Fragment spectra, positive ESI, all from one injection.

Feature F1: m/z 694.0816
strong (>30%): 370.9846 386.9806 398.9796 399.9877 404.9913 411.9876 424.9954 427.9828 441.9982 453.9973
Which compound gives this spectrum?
Not annotated. Retention time: 249 s.

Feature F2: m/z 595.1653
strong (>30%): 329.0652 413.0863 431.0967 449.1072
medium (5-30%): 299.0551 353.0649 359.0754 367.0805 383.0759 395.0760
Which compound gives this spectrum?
The ion is C27H31O15+. Retention time: 250 s.
Annotated peaks: 449.1072: C21H21O11+ | 431.0967: C21H19O10+ | 413.0863: C21H17O9+ | 383.0759: C20H15O8+ | 367.0805: C20H15O7+ | 359.0754: C18H15O8+ | 353.0649: C19H13O7+ | 329.0652: C17H13O7+ | 299.0551: C16H11O6+

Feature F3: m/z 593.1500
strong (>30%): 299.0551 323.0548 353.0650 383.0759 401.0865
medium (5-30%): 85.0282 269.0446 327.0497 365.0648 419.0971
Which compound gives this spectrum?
Likely formula C27H28O15 ([M+H]+, ion C27H29O15+). Retention time: 251 s.
Annotated peaks: 419.0971: C20H19O10+ | 401.0865: C20H17O9+ | 383.0759: C20H15O8+ | 365.0648: C20H13O7+ | 353.0650: C19H13O7+ | 327.0497: C17H11O7+ | 323.0548: C18H11O6+ | 299.0551: C16H11O6+ | 269.0446: C15H9O5+ | 85.0282: C4H5O2+

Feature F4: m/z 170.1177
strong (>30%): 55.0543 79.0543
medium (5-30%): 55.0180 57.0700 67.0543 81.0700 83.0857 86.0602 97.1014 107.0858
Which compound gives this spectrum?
The ion is C9H16NO2+. Retention time: 251 s.
Annotated peaks: 107.0858: C8H11+ (CH5NO2 lost) | 97.1014: C7H13+ (C2H3NO2 lost) | 86.0602: C4H8NO+ (C5H8O lost) | 83.0857: C6H11+ (C3H5NO2 lost) | 81.0700: C6H9+ (C3H7NO2 lost) | 79.0543: C6H7+ (C3H9NO2 lost) | 67.0543: C5H7+ | 57.0700: C4H9+ | 55.0543: C4H7+ | 55.0180: C3H3O+

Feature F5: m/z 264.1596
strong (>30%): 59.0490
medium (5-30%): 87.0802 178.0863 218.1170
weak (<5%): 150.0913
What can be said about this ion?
The ion is C15H22NO3+. Retention time: 252 s.
Annotated peaks: 218.1170: C13H16NO2+ (C2H6O lost) | 178.0863: C10H12NO2+ (C5H10O lost) | 87.0802: C5H11O+ | 59.0490: C3H7O+

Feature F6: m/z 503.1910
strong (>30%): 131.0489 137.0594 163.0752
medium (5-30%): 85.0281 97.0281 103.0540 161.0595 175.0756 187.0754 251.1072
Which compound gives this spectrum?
The ion is C26H31O10+. Retention time: 253 s.
Annotated peaks: 187.0754: C12H11O2+ | 175.0756: C11H11O2+ | 163.0752: C10H11O2+ | 161.0595: C10H9O2+ | 137.0594: C8H9O2+ | 131.0489: C9H7O+ | 103.0540: C8H7+ | 97.0281: C5H5O2+ | 85.0281: C4H5O2+

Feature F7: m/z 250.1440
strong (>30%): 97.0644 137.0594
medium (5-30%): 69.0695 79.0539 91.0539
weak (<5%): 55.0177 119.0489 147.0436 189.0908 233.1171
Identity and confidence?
The ion is C14H20NO3+. Retention time: 255 s.
Annotated peaks: 147.0436: C9H7O2+ | 137.0594: C8H9O2+ | 119.0489: C8H7O+ | 97.0644: C6H9O+ | 91.0539: C7H7+ | 79.0539: C6H7+ | 69.0695: C5H9+

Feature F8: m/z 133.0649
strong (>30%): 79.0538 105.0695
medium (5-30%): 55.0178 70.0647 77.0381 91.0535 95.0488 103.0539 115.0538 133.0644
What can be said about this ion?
The ion is best explained as C9H9O+. Retention time: 256 s.
Annotated peaks: 133.0644: precursor | 115.0538: C9H7+ (H2O lost) | 105.0695: C8H9+ (CO lost) | 103.0539: C8H7+ (CH2O lost) | 95.0488: C6H7O+ (C3H2 lost) | 91.0535: C7H7+ (C2H2O lost) | 79.0538: C6H7+ (C3H2O lost) | 77.0381: C6H5+ (C3H4O lost) | 55.0178: C3H3O+ (C6H6 lost)

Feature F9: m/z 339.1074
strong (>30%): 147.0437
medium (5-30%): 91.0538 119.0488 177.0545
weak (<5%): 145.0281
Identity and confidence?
The ion is C16H19O8+. Retention time: 260 s.
Annotated peaks: 177.0545: C10H9O3+ | 147.0437: C9H7O2+ | 145.0281: C9H5O2+ | 119.0488: C8H7O+ | 91.0538: C7H7+

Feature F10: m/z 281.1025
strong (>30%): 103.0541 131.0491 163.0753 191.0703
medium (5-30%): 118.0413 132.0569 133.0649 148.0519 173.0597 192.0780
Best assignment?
Likely formula C14H16O6 ([M+H]+, ion C14H17O6+). Retention time: 261 s.
Annotated peaks: 192.0780: C11H12O3+• | 191.0703: C11H11O3+ (C3H6O3 lost) | 173.0597: C11H9O2+ | 163.0753: C10H11O2+ | 148.0519: C9H8O2+• | 133.0649: C9H9O+ | 132.0569: C9H8O+• | 131.0491: C9H7O+ | 103.0541: C8H7+

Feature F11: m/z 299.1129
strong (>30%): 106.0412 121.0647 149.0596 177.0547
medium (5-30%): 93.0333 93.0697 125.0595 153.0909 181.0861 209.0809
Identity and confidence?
Likely formula C14H18O7 ([M+H]+, ion C14H19O7+). Retention time: 262 s.
Annotated peaks: 209.0809: C11H13O4+ (C3H6O3 lost) | 181.0861: C10H13O3+ | 177.0547: C10H9O3+ | 153.0909: C9H13O2+ | 149.0596: C9H9O2+ | 125.0595: C7H9O2+ | 121.0647: C8H9O+ | 106.0412: C7H6O+• | 93.0697: C7H9+ | 93.0333: C6H5O+

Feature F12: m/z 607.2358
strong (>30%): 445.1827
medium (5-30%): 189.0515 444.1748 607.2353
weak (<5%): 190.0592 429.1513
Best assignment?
Likely formula C28H40O13 ([M+Na]+, ion C28H40NaO13+). Retention time: 264 s.
Annotated peaks: 607.2353: precursor | 445.1827: C22H30NaO8+ | 444.1748: C22H29NaO8+• | 189.0515: C9H10NaO3+
Candidates for C28H40O13 [M+Na]+, with the chance of each: COc1cc(CC(CO)C(CO)Cc2cc(OC)c(OC3OC(CO)C(O)C(O)C3O)c(OC)c2)cc(OC)c1O: 45% | COCC(Cc1cc(OC)c(O)c(OC)c1)C(COC1OC(CO)C(O)C(O)C1O)Cc1cc(O)c(O)c(OC)c1: 4% | COc1cc(CC(CO)C(COC2OC(CO)C(O)C(O)C2O)Cc2cc(OC)c(O)c(OC)c2)cc(OC)c1O: 3% | not listed: 48%

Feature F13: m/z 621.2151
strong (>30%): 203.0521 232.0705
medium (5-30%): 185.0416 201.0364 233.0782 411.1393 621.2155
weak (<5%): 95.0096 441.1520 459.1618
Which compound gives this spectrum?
Likely formula C28H38O14 ([M+Na]+, ion C28H38NaO14+). Retention time: 264 s.
Annotated peaks: 621.2155: precursor | 411.1393: C21H24NaO7+ | 233.0782: C11H14NaO4+ | 232.0705: C11H13NaO4+• | 203.0521: C6H12NaO6+ | 201.0364: C6H10NaO6+ | 185.0416: C6H10NaO5+
Candidates for C28H38O14 [M+Na]+, with the chance of each: COc1cc(C(OC2OC(CO)C(O)C(O)C2O)C(CO)Oc2c(OC)cc(C=CCO)cc2OC)cc(OC)c1O: 49% | COc1cc(C(O)C(COC2OC(CO)C(O)C(O)C2O)Oc2c(OC)cc(CC=CO)cc2OC)cc(OC)c1O: 10% | COc1cc(C(O)C(COC2C(O)OC(CO)C(O)C2O)Oc2c(OC)cc(C=CCO)cc2OC)cc(OC)c1O: 4% | not listed: 37%

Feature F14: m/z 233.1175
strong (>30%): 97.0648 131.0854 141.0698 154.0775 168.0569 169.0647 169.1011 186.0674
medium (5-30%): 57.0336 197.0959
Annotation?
The ion is C14H17O3+. Retention time: 265 s.
Annotated peaks: 197.0959: C14H13O+ (2 H2O lost) | 186.0674: C12H10O2+• | 169.1011: C13H13+ (CH2O2 + H2O lost) | 169.0647: C12H9O+ (C2H8O2 lost) | 168.0569: C12H8O+• | 154.0775: C12H10+• | 141.0698: C11H9+ (C3H8O3 lost) | 131.0854: C10H11+ | 97.0648: C6H9O+ | 57.0336: C3H5O+

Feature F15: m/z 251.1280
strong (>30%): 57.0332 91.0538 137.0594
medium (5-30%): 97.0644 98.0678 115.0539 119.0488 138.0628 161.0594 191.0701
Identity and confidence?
The ion is C14H19O4+. Retention time: 265 s.
Annotated peaks: 191.0701: C11H11O3+ (C3H8O lost) | 161.0594: C10H9O2+ (C4H10O2 lost) | 137.0594: C8H9O2+ | 119.0488: C8H7O+ | 115.0539: C9H7+ | 97.0644: C6H9O+ | 91.0538: C7H7+ | 57.0332: C3H5O+

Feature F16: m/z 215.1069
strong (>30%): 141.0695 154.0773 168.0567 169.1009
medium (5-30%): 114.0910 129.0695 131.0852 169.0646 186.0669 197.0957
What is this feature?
The ion is C14H15O2+. Retention time: 266 s.
Annotated peaks: 197.0957: C14H13O+ (H2O lost) | 186.0669: C12H10O2+• | 169.1009: C13H13+ (CH2O2 lost) | 169.0646: C12H9O+ (C2H6O lost) | 168.0567: C12H8O+• | 154.0773: C12H10+• | 141.0695: C11H9+ (C3H6O2 lost) | 131.0852: C10H11+ (C4H4O2 lost) | 129.0695: C10H9+ (C4H6O2 lost)

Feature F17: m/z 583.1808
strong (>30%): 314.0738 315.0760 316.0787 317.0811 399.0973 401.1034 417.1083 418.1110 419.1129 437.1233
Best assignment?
No confident match or formula. Retention time: 268 s.

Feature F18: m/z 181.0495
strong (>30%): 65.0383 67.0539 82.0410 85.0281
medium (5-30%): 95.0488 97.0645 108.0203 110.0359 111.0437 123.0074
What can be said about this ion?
The ion is C9H9O4+. Likely class: Benzene and substituted derivatives. Retention time: 268 s.
Annotated peaks: 111.0437: C6H7O2+ (C3H2O2 lost) | 110.0359: C6H6O2+• | 108.0203: C6H4O2+• | 97.0645: C6H9O+ (C3O3 lost) | 95.0488: C6H7O+ (C3H2O3 lost) | 85.0281: C4H5O2+ (C5H4O2 lost) | 67.0539: C5H7+ | 65.0383: C5H5+

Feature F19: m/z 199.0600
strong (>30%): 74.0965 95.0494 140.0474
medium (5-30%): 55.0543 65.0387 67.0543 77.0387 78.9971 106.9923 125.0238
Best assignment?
The ion is C9H11O5+. Another ion of the same compound would help confirm this. Retention time: 269 s.
Annotated peaks: 140.0474: C7H8O3+• | 125.0238: C6H5O3+ (C3H6O2 lost) | 95.0494: C6H7O+ | 77.0387: C6H5+ | 67.0543: C5H7+ | 65.0387: C5H5+ | 55.0543: C4H7+

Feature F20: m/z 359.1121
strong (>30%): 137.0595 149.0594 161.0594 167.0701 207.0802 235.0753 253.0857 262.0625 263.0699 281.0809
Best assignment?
Tentative composition C19H19O7+. Retention time: 269 s.
Annotated peaks: 281.0809: C17H13O4+ (C2H6O3 lost) | 263.0699: C17H11O3+ (C2H8O4 lost) | 262.0625: C17H10O3+• | 253.0857: C16H13O3+ | 235.0753: C16H11O2+ | 207.0802: C15H11O+ | 167.0701: C9H11O3+ | 161.0594: C10H9O2+ | 149.0594: C9H9O2+ | 137.0595: C8H9O2+

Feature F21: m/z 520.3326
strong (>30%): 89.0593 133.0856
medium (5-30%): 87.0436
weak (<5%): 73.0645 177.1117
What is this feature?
[M+NH4]+ of undecaethylene glycol (C22H46O12); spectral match. C(COCCOCCOCCO)OCCOCCOCCOCCOCCOCCOCCO. Retention time: 270 s.
Annotated peaks: 177.1117: C8H17O4+ (*CCOCCOCCOCCO) | 133.0856: C6H13O3+ (*CCOCCOCCO) | 89.0593: C4H9O2+ (*CCOCCO) | 87.0436: C4H7O2+ | 73.0645: C4H9O+

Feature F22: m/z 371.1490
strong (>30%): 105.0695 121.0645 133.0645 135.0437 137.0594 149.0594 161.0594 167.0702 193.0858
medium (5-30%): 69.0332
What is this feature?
The ion is C21H23O6+. Retention time: 272 s.
Annotated peaks: 193.0858: C11H13O3+ | 167.0702: C9H11O3+ | 161.0594: C10H9O2+ | 149.0594: C9H9O2+ | 137.0594: C8H9O2+ | 135.0437: C8H7O2+ | 133.0645: C9H9O+ | 121.0645: C8H9O+ | 105.0695: C8H9+ | 69.0332: C4H5O+

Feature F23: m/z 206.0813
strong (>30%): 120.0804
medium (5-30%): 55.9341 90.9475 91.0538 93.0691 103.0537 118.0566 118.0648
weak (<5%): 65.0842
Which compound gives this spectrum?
The ion is C11H12NO3+. Retention time: 273 s.
Annotated peaks: 120.0804: C8H10N+ (C3H2O3 lost) | 118.0648: C8H8N+ (C3H4O3 lost) | 103.0537: C8H7+ | 93.0691: C7H9+ | 91.0538: C7H7+
Candidates for C11H11NO3 [M+H]+, with the chance of each: 3-(2,3-dihydroindol-1-yl)-3-oxopropanoic acid, O=C(O)CC(=O)N1CCc2ccccc21: 12% | O=C(O)CC(=O)NC=Cc1ccccc1 (in silico): 3% | not listed: 85%

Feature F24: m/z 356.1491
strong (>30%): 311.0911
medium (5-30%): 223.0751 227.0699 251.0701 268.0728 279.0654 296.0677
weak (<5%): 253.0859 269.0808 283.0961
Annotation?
The ion is C20H22NO5+. Retention time: 273 s.
Annotated peaks: 311.0911: C18H15O5+ (C2H7N lost) | 296.0677: C17H12O5+• | 283.0961: C17H15O4+ (C3H7NO lost) | 279.0654: C17H11O4+ (C3H11NO lost) | 269.0808: C16H13O4+ (C4H9NO lost) | 268.0728: C16H12O4+• | 253.0859: C16H13O3+ | 251.0701: C16H11O3+ | 227.0699: C14H11O3+ | 223.0751: C15H11O2+

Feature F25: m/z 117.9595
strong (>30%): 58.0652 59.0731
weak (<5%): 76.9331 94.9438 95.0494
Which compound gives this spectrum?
Unassigned. Retention time: 280 s.

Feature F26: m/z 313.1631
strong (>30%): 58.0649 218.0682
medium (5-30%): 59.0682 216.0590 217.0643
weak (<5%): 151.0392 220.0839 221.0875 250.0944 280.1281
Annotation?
No annotation. Retention time: 280 s.

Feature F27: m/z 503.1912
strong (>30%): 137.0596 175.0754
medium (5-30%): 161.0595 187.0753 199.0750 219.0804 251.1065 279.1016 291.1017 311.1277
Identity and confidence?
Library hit: Dehydrodiconiferyl alcohol 4-O-beta-D-glucopyranoside; C26H32O11; [M+H-H2O]+; COc1cc(C2Oc3c(OC)cc(C=CCO)cc3C2CO)ccc1OC1OC(CO)C(O)C(O)C1O. A positional isomer or stereoisomer could give the same spectrum. Retention time: 282 s.
Annotated peaks: 311.1277: C19H19O4+ | 291.1017: C19H15O3+ | 279.1016: C18H15O3+ | 251.1065: C17H15O2+ | 219.0804: C16H11O+ | 199.0750: C13H11O2+ | 187.0753: C12H11O2+ | 175.0754: C11H11O2+ | 161.0595: C10H9O2+ | 137.0596: C8H9O2+

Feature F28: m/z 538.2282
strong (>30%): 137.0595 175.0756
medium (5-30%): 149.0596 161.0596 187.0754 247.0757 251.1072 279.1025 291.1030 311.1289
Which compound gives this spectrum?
The ion is C26H36NO11+. Likely class: 2-arylbenzofuran flavonoids. Retention time: 282 s.
Annotated peaks: 279.1025: C21H13N+• | 187.0754: C12H11O2+ | 175.0756: C11H11O2+ | 161.0596: C10H9O2+ | 149.0596: C9H9O2+ | 137.0595: C8H9O2+

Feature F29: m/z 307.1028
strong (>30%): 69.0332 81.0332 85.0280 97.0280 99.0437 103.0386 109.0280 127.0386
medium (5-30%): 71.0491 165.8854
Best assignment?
The ion is C12H19O9+. Retention time: 283 s.
Annotated peaks: 127.0386: C6H7O3+ | 109.0280: C6H5O2+ | 103.0386: C4H7O3+ | 99.0437: C5H7O2+ | 97.0280: C5H5O2+ | 85.0280: C4H5O2+ | 81.0332: C5H5O+ | 71.0491: C4H7O+ | 69.0332: C4H5O+

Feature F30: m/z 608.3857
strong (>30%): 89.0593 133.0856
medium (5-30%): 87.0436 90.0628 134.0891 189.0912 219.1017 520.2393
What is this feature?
HO-PEG13-OH, OCCOCCOCCOCCOCCOCCOCCOCCOCCOCCOCCOCCOCCO; C26H54O14, [M+NH4]+. No standard was run. Retention time: 290 s.
Annotated peaks: 219.1017: C13H15O3+ | 189.0912: C12H13O2+ | 133.0856: C6H13O3+ (*CCOCCOCCO) | 89.0593: C4H9O2+ (*CCOCCO) | 87.0436: C4H7O2+
Candidates for C26H54O14 [M+NH4]+, with the chance of each: HO-PEG13-OH, OCCOCCOCCOCCOCCOCCOCCOCCOCCOCCOCCOCCOCCO: 94% | not listed: 6%

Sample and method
Organism or sample type: Piper nigrum
Study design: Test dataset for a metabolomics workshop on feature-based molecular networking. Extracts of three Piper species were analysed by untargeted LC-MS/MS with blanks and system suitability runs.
Run details: method: Orbitrap ID-X, LC-MS/MS
Study: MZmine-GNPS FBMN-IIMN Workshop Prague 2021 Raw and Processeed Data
